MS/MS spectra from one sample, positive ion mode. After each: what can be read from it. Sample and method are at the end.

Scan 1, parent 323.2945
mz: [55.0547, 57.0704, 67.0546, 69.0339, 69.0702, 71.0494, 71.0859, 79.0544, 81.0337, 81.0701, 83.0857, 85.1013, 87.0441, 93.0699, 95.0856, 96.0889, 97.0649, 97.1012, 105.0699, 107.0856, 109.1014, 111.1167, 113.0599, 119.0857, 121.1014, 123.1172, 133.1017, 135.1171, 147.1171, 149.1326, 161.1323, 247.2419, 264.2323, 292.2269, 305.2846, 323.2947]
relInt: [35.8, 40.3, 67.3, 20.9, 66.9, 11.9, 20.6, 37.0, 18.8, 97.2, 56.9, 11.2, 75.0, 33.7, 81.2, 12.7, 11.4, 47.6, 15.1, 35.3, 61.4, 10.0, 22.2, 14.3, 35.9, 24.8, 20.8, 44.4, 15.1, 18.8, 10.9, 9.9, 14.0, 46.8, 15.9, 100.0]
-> The ion is C21H39O2+. Estimated probability 1.00. Observed at 395 s.
Peaks: 323.2947 C21H39O2+ (precursor) | 305.2846 C21H37O+ loss of H2O | 247.2419 C18H31+ loss of C3H8O2 | 161.1323 C12H17+ loss of C9H22O2 | 149.1326 C11H17+ loss of C10H22O2 | 147.1171 C11H15+ loss of C10H24O2 | 135.1171 C10H15+ loss of C11H24O2 | 133.1017 C10H13+ loss of C11H26O2 | 123.1172 C9H15+ | 121.1014 C9H13+ | 119.0857 C9H11+ | 113.0599 C6H9O2+ | 111.1167 C8H15+ | 109.1014 C8H13+ | 107.0856 C8H11+ | 105.0699 C8H9+ | 97.1012 C7H13+ | 97.0649 C6H9O+ | 95.0856 C7H11+ | 93.0699 C7H9+ | 87.0441 C4H7O2+ | 85.1013 C6H13+ | 83.0857 C6H11+ | 81.0701 C6H9+ | 81.0337 C5H5O+ | 79.0544 C6H7+ | 71.0859 C5H11+ | 71.0494 C4H7O+ | 69.0702 C5H9+ | 69.0339 C4H5O+ | 67.0546 C5H7+ | 57.0704 C4H9+ | 55.0547 C4H7+

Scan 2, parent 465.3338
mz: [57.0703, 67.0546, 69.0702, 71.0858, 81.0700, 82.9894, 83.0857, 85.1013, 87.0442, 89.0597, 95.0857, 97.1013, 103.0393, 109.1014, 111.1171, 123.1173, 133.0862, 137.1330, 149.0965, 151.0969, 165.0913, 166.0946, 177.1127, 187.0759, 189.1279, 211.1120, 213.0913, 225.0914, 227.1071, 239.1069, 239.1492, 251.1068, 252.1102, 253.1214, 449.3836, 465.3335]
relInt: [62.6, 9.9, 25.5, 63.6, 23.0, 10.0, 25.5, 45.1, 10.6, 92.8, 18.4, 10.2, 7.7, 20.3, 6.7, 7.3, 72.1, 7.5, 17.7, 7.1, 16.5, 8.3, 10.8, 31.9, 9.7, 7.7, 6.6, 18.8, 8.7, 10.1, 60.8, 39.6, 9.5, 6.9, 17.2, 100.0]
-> The ion is C29H46NaO3+. Another ion of the same compound would help confirm this. Estimated probability 0.96. Observed at 393 s.
Peaks: 465.3335 C29H46NaO3+ (precursor) | 227.1071 C15H15O2+ | 213.0913 C14H13O2+ | 211.1120 C15H15O+ | 189.1279 C13H17O+ | 187.0759 C12H11O2+ | 165.0913 C10H13O2+ | 149.0965 C10H13O+ | 137.1330 C10H17+ | 123.1173 C9H15+ | 111.1171 C8H15+ | 109.1014 C8H13+ | 103.0393 C4H7O3+ | 97.1013 C7H13+ | 95.0857 C7H11+ | 87.0442 C4H7O2+ | 85.1013 C6H13+ | 83.0857 C6H11+ | 81.0700 C6H9+ | 71.0858 C5H11+ | 69.0702 C5H9+ | 67.0546 C5H7+ | 57.0703 C4H9+

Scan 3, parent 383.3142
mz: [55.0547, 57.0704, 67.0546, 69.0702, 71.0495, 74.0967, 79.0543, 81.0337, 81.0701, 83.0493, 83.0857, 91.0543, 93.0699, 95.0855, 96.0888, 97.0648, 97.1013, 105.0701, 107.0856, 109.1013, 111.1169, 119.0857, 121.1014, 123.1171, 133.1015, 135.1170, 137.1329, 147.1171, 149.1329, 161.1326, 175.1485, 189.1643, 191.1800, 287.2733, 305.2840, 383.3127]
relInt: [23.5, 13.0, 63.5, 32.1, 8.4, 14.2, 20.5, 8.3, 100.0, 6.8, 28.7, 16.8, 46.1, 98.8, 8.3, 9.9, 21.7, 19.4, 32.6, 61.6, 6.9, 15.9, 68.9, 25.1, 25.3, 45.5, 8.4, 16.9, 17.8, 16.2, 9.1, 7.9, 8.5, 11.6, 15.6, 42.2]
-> The ion is C23H43O4+. Estimated probability 0.98. Observed at 397 s.
Peaks: 383.3127 C23H43O4+ (precursor) | 305.2840 C21H37O+ loss of C2H6O3 | 287.2733 C21H35+ loss of C2H8O4 | 191.1800 C14H23+ loss of C9H20O4 | 189.1643 C14H21+ loss of C9H22O4 | 175.1485 C13H19+ | 161.1326 C12H17+ | 149.1329 C11H17+ | 147.1171 C11H15+ | 137.1329 C10H17+ | 135.1170 C10H15+ | 133.1015 C10H13+ | 123.1171 C9H15+ | 121.1014 C9H13+ | 119.0857 C9H11+ | 111.1169 C8H15+ | 109.1013 C8H13+ | 107.0856 C8H11+ | 105.0701 C8H9+ | 97.1013 C7H13+ | 97.0648 C6H9O+ | 95.0855 C7H11+ | 93.0699 C7H9+ | 91.0543 C7H7+ | 83.0857 C6H11+ | 83.0493 C5H7O+ | 81.0701 C6H9+ | 81.0337 C5H5O+ | 79.0543 C6H7+ | 71.0495 C4H7O+ | 69.0702 C5H9+ | 67.0546 C5H7+ | 57.0704 C4H9+ | 55.0547 C4H7+
Candidates for C23H42O4 [M+H]+, with the chance of each: [(E,2S)-2-hydroxy-4-oxohenicos-12-enyl] acetate, CCCCCCCCC=CCCCCCCCC(=O)CC(O)COC(C)=O, p=0.10 | other, p=0.90

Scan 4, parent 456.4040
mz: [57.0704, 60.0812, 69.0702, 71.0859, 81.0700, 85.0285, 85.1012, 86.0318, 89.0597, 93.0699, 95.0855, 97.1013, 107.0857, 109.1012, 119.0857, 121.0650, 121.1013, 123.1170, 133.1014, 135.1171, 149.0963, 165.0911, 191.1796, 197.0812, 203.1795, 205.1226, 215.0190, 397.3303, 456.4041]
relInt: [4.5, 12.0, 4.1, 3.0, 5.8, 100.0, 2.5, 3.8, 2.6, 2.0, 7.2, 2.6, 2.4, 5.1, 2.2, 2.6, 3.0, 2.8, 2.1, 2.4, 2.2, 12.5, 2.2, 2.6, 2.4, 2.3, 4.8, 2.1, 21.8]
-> Fragments are those of a acylcarnitine. Mass fits CAR 20:0, C27H53NO4, as [M+H]+. The spectrum gives chain length, not branching or attachment site. Observed at 392 s.
Peaks: 456.4041 C27H54NO4+ (precursor) | 165.0911 C10H13O2+ | 109.1012 C8H13+ | 95.0855 C7H11+ | 85.0285 C4H5O2+ | 81.0700 C6H9+ | 69.0702 C5H9+ | 60.0812 C3H10N+ | 57.0704 C4H9+

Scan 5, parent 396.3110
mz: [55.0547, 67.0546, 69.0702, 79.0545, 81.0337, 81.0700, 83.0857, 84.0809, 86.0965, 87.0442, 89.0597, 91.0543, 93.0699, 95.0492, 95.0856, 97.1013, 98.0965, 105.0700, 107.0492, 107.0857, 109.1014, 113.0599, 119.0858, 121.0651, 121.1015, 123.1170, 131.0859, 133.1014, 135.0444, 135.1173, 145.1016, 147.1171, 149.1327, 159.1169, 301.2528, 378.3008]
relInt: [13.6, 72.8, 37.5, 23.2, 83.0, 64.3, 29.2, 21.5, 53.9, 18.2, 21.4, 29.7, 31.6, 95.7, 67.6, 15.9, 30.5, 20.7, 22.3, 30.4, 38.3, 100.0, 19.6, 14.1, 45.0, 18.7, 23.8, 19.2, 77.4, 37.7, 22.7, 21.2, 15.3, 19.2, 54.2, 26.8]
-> The ion is C23H42NO4+. Estimated probability 0.99. Observed at 392 s.
Peaks: 378.3008 C23H40NO3+ loss of H2O | 301.2528 C21H33O+ loss of C2H9NO3 | 159.1169 C12H15+ | 149.1327 C11H17+ | 147.1171 C11H15+ | 145.1016 C11H13+ | 135.1173 C10H15+ | 135.0444 C8H7O2+ | 133.1014 C10H13+ | 131.0859 C10H11+ | 123.1170 C9H15+ | 121.1015 C9H13+ | 121.0651 C8H9O+ | 119.0858 C9H11+ | 113.0599 C6H9O2+ | 109.1014 C8H13+ | 107.0857 C8H11+ | 107.0492 C7H7O+ | 105.0700 C8H9+ | 97.1013 C7H13+ | 95.0856 C7H11+ | 95.0492 C6H7O+ | 93.0699 C7H9+ | 91.0543 C7H7+ | 87.0442 C4H7O2+ | 83.0857 C6H11+ | 81.0700 C6H9+ | 81.0337 C5H5O+ | 79.0545 C6H7+ | 69.0702 C5H9+ | 67.0546 C5H7+ | 55.0547 C4H7+

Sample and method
Source: Homo sapiens
Mass spectrometer: Q Exactive
Study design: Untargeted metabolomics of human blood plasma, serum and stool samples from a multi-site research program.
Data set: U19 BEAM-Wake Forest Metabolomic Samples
